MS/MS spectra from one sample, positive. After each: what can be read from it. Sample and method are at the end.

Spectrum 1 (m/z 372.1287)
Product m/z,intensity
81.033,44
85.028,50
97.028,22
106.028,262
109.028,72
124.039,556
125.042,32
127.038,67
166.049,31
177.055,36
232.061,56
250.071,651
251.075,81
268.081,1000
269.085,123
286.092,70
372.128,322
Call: Likely formula C16H21NO9 ([M+H]+, ion C16H22NO9+). Estimated probability 0.99. tR 1.6 min.
Assigned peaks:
  81.033 = C5H5O+
  85.028 = C4H5O2+
  106.028 = C6H4NO+
  109.028 = C6H5O2+
  124.039 = C6H6NO2+
  127.038 = C6H7O3+
  250.071 = C12H12NO5+
  268.081 = C12H14NO6+
  286.092 = C12H16NO7+
  372.128 = C16H22NO9+ precursor
Structure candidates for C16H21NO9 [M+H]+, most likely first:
  CC(C)(OC1OC(COC(=O)c2cccnc2)C(O)C(O)C1O)C(=O)O (in silico): 0.13
  not listed: 0.87

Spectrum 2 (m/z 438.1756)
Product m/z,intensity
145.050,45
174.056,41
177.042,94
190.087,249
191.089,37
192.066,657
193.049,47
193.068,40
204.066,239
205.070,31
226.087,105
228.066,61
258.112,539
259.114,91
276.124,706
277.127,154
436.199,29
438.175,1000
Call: Likely formula C21H27NO9 ([M+H]+, ion C21H28NO9+). Estimated probability 0.92. tR 1.7 min.
Assigned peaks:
  145.050 = C6H9O4+
  177.042 = C9H7NO3+•
  192.066 = C10H10NO3+
  193.049 = C10H9O4+
  228.066 = C13H10NO3+
  258.112 = C15H16NO3+
  276.124 = C15H18NO4+
  438.175 = C21H28NO9+ precursor

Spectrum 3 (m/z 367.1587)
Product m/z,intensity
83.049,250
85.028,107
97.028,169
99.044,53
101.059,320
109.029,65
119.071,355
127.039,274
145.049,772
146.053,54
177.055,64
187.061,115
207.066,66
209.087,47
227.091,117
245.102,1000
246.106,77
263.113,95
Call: Likely formula C15H26O10 ([M+H]+, ion C15H27O10+). Likely class: Saccharolipids. Estimated probability 0.97. tR 1.7 min.
Assigned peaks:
  83.049 = C5H7O+
  85.028 = C4H5O2+
  97.028 = C5H5O2+
  99.044 = C5H7O2+
  101.059 = C5H9O2+
  119.071 = C5H11O3+
  127.039 = C6H7O3+
  145.049 = C6H9O4+
  177.055 = C10H9O3+
  245.102 = C11H17O6+
  263.113 = C11H19O7+

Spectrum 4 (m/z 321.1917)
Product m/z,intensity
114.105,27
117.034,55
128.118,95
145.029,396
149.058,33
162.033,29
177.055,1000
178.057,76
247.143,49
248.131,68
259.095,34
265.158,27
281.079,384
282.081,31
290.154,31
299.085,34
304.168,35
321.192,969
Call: Likely formula C16H24N4O3 ([M+H]+, ion C16H25N4O3+). Likely class: Cinnamic acids and derivatives. Estimated probability 0.94. tR 1.7 min.
Assigned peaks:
  117.034 = C8H5O+
  128.118 = C6H14N3+
  145.029 = C9H5O2+
  177.055 = C10H9O3+
  247.143 = C14H19N2O2+
  321.192 = C16H25N4O3+ precursor
Structure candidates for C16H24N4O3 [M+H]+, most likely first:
  CN=C(N)NCCCCNC(=O)C=Cc1ccc(O)c(OC)c1 (in silico): 0.20
  not listed: 0.80

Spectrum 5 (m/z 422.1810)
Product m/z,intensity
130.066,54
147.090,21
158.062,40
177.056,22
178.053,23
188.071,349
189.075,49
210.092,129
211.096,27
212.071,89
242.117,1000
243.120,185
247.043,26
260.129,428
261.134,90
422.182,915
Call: Likely formula C21H27NO8 ([M+H]+, ion C21H28NO8+). Likely class: Quinolines and derivatives. Estimated probability 0.93. tR 1.8 min.
Assigned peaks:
  130.066 = C9H8N+
  188.071 = C11H10NO2+
  210.092 = C14H12NO+
  212.071 = C13H10NO2+
  242.117 = C15H16NO2+
  260.129 = C15H18NO3+
  422.182 = C21H28NO8+ precursor
Structure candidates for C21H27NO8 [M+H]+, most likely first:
  COc1c2c(nc3ccccc13)OC(C)(C)C(OC1OC(CO)C(O)C(O)C1O)C2 (in silico): 0.12
  not listed: 0.88

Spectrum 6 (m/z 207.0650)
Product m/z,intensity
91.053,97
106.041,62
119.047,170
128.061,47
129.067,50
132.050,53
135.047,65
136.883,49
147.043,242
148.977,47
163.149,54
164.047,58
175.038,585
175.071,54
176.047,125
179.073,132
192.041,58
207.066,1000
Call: Ion formula C11H11O4+; adduct and structure open. Estimated probability 1.00. tR 2.2 min.
Assigned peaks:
  106.041 = C7H6O+•
  147.043 = C9H7O2+
  175.038 = C10H7O3+
  176.047 = C10H8O3+•
  207.066 = C11H11O4+ precursor

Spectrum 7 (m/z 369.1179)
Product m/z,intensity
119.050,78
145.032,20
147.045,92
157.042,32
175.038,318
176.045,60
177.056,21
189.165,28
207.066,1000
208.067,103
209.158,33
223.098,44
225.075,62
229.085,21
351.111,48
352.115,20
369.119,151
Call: Ion formula C17H21O9+; adduct and structure open. Likely class: Cinnamic acids and derivatives. Estimated probability 1.00. tR 2.5 min.
Assigned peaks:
  119.050 = C8H7O+
  147.045 = C9H7O2+
  175.038 = C10H7O3+
  207.066 = C11H11O4+
  225.075 = C11H13O5+
  369.119 = C17H21O9+ precursor

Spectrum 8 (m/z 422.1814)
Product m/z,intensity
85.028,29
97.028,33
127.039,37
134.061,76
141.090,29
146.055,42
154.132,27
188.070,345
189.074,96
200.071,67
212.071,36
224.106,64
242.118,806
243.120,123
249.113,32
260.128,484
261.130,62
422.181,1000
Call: Likely formula C21H27NO8 ([M+H]+, ion C21H28NO8+). Likely class: Quinolines and derivatives. Estimated probability 0.96. tR 2.5 min.
Assigned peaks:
  97.028 = C5H5O2+
  127.039 = C6H7O3+
  188.070 = C11H10NO2+
  200.071 = C12H10NO2+
  212.071 = C13H10NO2+
  242.118 = C15H16NO2+
  260.128 = C15H18NO3+
  422.181 = C21H28NO8+ precursor

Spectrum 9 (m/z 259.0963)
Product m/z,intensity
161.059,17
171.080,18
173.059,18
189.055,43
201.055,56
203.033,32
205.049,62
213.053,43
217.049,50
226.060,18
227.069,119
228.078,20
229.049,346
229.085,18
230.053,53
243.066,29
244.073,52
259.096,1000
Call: Ion formula C15H15O4+; adduct and structure open. Likely class: Coumarins and derivatives. Estimated probability 1.00. tR 2.6 min.
Assigned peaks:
  161.059 = C10H9O2+
  171.080 = C12H11O+
  173.059 = C11H9O2+
  189.055 = C11H9O3+
  201.055 = C12H9O3+
  203.033 = C11H7O4+
  205.049 = C11H9O4+
  217.049 = C12H9O4+
  227.069 = C14H11O3+
  229.049 = C13H9O4+
  243.066 = C14H11O4+
  244.073 = C14H12O4+•
  259.096 = C15H15O4+ precursor

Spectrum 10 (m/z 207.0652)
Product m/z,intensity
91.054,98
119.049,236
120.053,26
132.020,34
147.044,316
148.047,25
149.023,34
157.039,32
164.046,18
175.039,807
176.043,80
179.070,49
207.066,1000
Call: Ion formula C11H11O4+; adduct and structure open. May be an in-source fragment. Estimated probability 1.00. tR 2.8 min.
Assigned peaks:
  91.054 = C7H7+
  119.049 = C8H7O+
  147.044 = C9H7O2+
  149.023 = C8H5O3+
  175.039 = C10H7O3+
  179.070 = C10H11O3+
  207.066 = C11H11O4+ precursor

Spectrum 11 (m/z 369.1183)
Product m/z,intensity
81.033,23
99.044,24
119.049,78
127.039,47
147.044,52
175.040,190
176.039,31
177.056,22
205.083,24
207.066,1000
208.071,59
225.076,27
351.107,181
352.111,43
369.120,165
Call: Ion formula C17H21O9+; adduct and structure open. Estimated probability 1.00. tR 3.0 min.
Assigned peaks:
  119.049 = C8H7O+
  127.039 = C6H7O3+
  147.044 = C9H7O2+
  175.040 = C10H7O3+
  207.066 = C11H11O4+
  351.107 = C17H19O8+

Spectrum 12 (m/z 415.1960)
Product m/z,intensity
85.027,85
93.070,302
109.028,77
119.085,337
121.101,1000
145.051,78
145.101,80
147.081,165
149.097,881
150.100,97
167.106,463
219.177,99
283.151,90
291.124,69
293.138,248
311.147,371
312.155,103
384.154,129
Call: Ion formula C20H31O9+; adduct and structure open. Estimated probability 0.99. tR 3.1 min.
Assigned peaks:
  85.027 = C4H5O2+
  93.070 = C7H9+
  109.028 = C6H5O2+
  119.085 = C9H11+
  121.101 = C9H13+
  145.101 = C11H13+
  147.081 = C10H11O+
  149.097 = C10H13O+
  167.106 = C10H15O2+
  293.138 = C16H21O5+

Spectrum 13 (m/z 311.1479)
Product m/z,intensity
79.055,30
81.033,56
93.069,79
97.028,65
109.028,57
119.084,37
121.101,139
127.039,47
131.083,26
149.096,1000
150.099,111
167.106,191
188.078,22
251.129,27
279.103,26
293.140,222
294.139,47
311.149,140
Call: Ion formula C16H23O6+; adduct and structure open. Estimated probability 1.00. tR 3.1 min.
Assigned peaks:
  81.033 = C5H5O+
  93.069 = C7H9+
  97.028 = C5H5O2+
  109.028 = C6H5O2+
  121.101 = C9H13+
  127.039 = C6H7O3+
  149.096 = C10H13O+
  167.106 = C10H15O2+
  311.149 = C16H23O6+ precursor

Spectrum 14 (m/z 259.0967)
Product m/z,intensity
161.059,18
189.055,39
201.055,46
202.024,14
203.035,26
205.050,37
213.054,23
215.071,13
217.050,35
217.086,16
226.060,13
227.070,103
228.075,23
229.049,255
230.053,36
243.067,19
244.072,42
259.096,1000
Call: Ion formula C15H15O4+; adduct and structure open. Likely class: Coumarins and derivatives. Estimated probability 1.00. tR 3.1 min.
Assigned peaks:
  161.059 = C10H9O2+
  189.055 = C11H9O3+
  201.055 = C12H9O3+
  203.035 = C11H7O4+
  205.050 = C11H9O4+
  213.054 = C13H9O3+
  217.050 = C12H9O4+
  217.086 = C13H13O3+
  227.070 = C14H11O3+
  229.049 = C13H9O4+
  244.072 = C14H12O4+•
  259.096 = C15H15O4+ precursor

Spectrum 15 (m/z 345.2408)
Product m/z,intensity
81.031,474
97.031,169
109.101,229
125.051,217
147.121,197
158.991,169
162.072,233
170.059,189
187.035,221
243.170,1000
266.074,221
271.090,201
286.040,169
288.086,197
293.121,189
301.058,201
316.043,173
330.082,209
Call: No confident match or formula. tR 3.8 min.

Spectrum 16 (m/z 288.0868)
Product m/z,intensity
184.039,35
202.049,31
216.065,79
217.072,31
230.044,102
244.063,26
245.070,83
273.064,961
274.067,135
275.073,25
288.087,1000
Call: Likely formula C15H13NO5 ([M+H]+, ion C15H14NO5+). Estimated probability 1.00. tR 4.1 min.
Assigned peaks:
  216.065 = C12H10NO3+
  230.044 = C12H8NO4+
  273.064 = C14H11NO5+•
  288.087 = C15H14NO5+ precursor

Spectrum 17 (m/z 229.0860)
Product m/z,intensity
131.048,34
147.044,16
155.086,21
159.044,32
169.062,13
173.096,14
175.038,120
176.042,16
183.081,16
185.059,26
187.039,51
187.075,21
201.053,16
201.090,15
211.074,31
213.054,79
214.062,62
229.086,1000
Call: Likely formula C14H12O3 ([M+H]+, ion C14H13O3+). Estimated probability 0.97. tR 4.3 min.
Assigned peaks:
  131.048 = C9H7O+
  147.044 = C9H7O2+
  155.086 = C12H11+
  159.044 = C10H7O2+
  173.096 = C12H13O+
  175.038 = C10H7O3+
  183.081 = C13H11O+
  185.059 = C12H9O2+
  187.039 = C11H7O3+
  187.075 = C12H11O2+
  201.090 = C13H13O2+
  211.074 = C14H11O2+
  213.054 = C13H9O3+
  214.062 = C13H10O3+•
  229.086 = C14H13O3+ precursor
Structure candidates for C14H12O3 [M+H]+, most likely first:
  Seselin, CC1(C)C=Cc2c(ccc3ccc(=O)oc23)O1: 0.19
  Xanthyletin, CC1(C)C=Cc2cc3ccc(=O)oc3cc2O1: 0.11
  not listed: 0.70

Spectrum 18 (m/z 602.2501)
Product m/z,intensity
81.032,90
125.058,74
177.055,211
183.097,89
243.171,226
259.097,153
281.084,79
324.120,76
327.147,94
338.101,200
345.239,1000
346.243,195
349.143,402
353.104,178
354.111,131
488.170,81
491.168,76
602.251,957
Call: Unknown. tR 5.2 min.

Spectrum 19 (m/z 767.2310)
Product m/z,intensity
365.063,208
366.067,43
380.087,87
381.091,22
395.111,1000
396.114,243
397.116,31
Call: Ion formula C40H40NaO14+; adduct and structure open. Estimated probability 1.00. tR 5.6 min.
Assigned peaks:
  365.063 = C18H14NaO7+
  395.111 = C20H20NaO7+

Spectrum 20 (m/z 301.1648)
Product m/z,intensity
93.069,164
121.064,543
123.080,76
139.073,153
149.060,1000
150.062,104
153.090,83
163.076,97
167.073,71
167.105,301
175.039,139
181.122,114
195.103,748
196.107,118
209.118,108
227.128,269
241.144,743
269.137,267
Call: Likely formula C15H24O6 ([M+H]+, ion C15H25O6+). Estimated probability 0.98. tR 5.8 min.
Assigned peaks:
  93.069 = C7H9+
  121.064 = C8H9O+
  123.080 = C8H11O+
  149.060 = C9H9O2+
  153.090 = C9H13O2+
  163.076 = C10H11O2+
  181.122 = C11H17O2+
  227.128 = C12H19O4+
  241.144 = C13H21O4+
  269.137 = C14H21O5+

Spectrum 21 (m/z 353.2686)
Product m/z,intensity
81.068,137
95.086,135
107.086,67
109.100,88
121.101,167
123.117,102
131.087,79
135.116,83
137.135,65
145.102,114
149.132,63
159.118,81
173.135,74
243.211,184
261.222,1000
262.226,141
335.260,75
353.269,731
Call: Ion formula C21H37O4+; adduct and structure open. Likely class: Fatty Acyls. Estimated probability 1.00. tR 6.3 min.
Assigned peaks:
  95.086 = C7H11+
  107.086 = C8H11+
  109.100 = C8H13+
  121.101 = C9H13+
  123.117 = C9H15+
  135.116 = C10H15+
  145.102 = C11H13+
  149.132 = C11H17+
  159.118 = C12H15+
  243.211 = C18H27+
  261.222 = C18H29O+
  353.269 = C21H37O4+ precursor

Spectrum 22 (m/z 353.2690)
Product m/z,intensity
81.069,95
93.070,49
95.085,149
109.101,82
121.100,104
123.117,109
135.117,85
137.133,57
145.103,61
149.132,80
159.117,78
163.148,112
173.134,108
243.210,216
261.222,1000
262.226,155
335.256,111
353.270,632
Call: Ion formula C21H37O4+; adduct and structure open. Likely class: Fatty Acyls. Estimated probability 1.00. tR 7.0 min.
Assigned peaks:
  81.069 = C6H9+
  93.070 = C7H9+
  95.085 = C7H11+
  109.101 = C8H13+
  123.117 = C9H15+
  135.117 = C10H15+
  137.133 = C10H17+
  149.132 = C11H17+
  159.117 = C12H15+
  163.148 = C12H19+
  243.210 = C18H27+
  261.222 = C18H29O+
  353.270 = C21H37O4+ precursor

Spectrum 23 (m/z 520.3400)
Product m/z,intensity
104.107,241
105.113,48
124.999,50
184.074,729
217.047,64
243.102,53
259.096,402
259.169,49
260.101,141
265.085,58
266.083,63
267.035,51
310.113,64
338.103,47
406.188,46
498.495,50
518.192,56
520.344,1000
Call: LPC 18:2, C26H50NO7P, [M+H]+; lysophosphatidylcholine by its class-specific fragments. tR 7.0 min.
Assigned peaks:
  104.107 = C5H14NO+
  124.999 = C2H6O4P+
  184.074 = C5H15NO4P+
  217.047 = C5H14O7P+
  243.102 = C15H15O3+
  259.096 = C15H15O4+
  259.169 = C17H23O2+
  520.344 = C26H51NO7P+ precursor

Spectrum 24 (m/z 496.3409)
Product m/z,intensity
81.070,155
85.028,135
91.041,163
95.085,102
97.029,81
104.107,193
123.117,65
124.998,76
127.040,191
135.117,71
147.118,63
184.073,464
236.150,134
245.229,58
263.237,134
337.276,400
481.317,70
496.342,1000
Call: LPC 16:0, C24H50NO7P, [M+H]+; lysophosphatidylcholine by its class-specific fragments. Branching and the place of the chain on the backbone are not determined. tR 7.3 min.
Assigned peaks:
  81.070 = C6H9+
  85.028 = C4H5O2+
  91.041 = C6H5N+•
  95.085 = C7H11+
  97.029 = C5H5O2+
  104.107 = C5H14NO+
  123.117 = C9H15+
  127.040 = C6H7O3+
  135.117 = C10H15+
  147.118 = C11H15+
  184.073 = C5H15NO4P+
  263.237 = C18H31O+
  496.342 = C24H51NO7P+ precursor

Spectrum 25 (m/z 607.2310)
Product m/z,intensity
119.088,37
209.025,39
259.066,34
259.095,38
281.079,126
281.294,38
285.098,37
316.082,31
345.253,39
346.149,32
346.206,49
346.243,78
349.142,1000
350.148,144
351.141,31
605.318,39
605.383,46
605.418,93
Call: Unknown. tR 7.7 min.

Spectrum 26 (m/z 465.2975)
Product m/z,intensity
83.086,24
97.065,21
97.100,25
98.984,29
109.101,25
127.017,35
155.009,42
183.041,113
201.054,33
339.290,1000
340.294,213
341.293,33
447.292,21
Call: Likely formula C23H45O7P ([M+H]+, ion C23H46O7P+). Likely class: Glycerophospholipids. Estimated probability 0.99. tR 8.9 min.
Assigned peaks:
  183.041 = C5H12O5P+
  339.290 = C21H39O3+
Structure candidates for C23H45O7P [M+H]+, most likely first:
  CCCCCCCCC=CCCCCCCCC(=O)OCC(O)COP(=O)(O)OCC: 0.48
  CCCCCCCCC=CCCCCCCCC(=O)OCC(O)COP(=O)(OC)OC: 0.19
  not listed: 0.33

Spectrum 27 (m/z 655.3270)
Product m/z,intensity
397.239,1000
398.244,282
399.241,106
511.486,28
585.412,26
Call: Not annotated. tR 10.7 min.

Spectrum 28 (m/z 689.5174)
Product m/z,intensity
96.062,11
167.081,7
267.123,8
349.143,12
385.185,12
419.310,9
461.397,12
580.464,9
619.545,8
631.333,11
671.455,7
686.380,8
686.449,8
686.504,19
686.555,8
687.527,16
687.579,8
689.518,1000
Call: Unknown. tR 11.4 min.

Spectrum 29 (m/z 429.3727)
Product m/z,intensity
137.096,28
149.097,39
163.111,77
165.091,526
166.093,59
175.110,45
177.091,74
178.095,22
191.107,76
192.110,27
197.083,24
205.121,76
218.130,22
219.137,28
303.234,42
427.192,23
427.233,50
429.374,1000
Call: Ion formula C29H49O2+; adduct and structure open. Likely class: Prenol lipids. Estimated probability 0.98. tR 12.4 min.
Assigned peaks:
  137.096 = C9H13O+
  149.097 = C10H13O+
  163.111 = C11H15O+
  165.091 = C10H13O2+
  177.091 = C11H13O2+
  191.107 = C12H15O2+
  219.137 = C14H19O2+
  429.374 = C29H49O2+ precursor
Structure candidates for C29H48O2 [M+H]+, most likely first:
  Cc1c(C)c2c(c(C)c1O)CCC(C)(C=CCC(C)CCCC(C)CCCC(C)C)O2: 0.26
  not listed: 0.74

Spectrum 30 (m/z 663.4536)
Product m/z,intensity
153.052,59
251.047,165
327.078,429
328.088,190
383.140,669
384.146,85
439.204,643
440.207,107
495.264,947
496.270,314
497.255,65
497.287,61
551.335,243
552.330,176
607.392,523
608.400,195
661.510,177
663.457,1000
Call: Formula C42H63O4P, ion [M+H]+. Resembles Tris(2,4-di-tert-butylphenyl)phosphate (CC(C)(C)c1ccc(OP(=O)(Oc2ccc(C(C)(C)C)cc2C(C)(C)C)Oc2ccc(C(C)(C)C)cc2C(C)(C)C)c(C(C)(C)C)c1) but not peak for peak; possibly an isomer. Class: Organic phosphoric acids and derivatives. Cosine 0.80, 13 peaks. tR 14.1 min.
Assigned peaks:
  327.078 = C18H16O4P+
  383.140 = C22H24O4P+
  439.204 = C26H32O4P+
  495.264 = C30H40O4P+
  607.392 = C38H56O4P+
  608.400 = C38H57O4P+•
  663.457 = C42H64O4P+ precursor

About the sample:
Sample origin: Citrus sinensis
MS platform: maXis 4G
Study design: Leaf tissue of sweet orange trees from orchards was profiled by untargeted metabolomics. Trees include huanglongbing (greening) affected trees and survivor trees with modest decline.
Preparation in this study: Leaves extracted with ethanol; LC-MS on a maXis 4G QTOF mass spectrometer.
Material: leaf
Extract: ethanol
Method: maXis 4G LC-MS
Project: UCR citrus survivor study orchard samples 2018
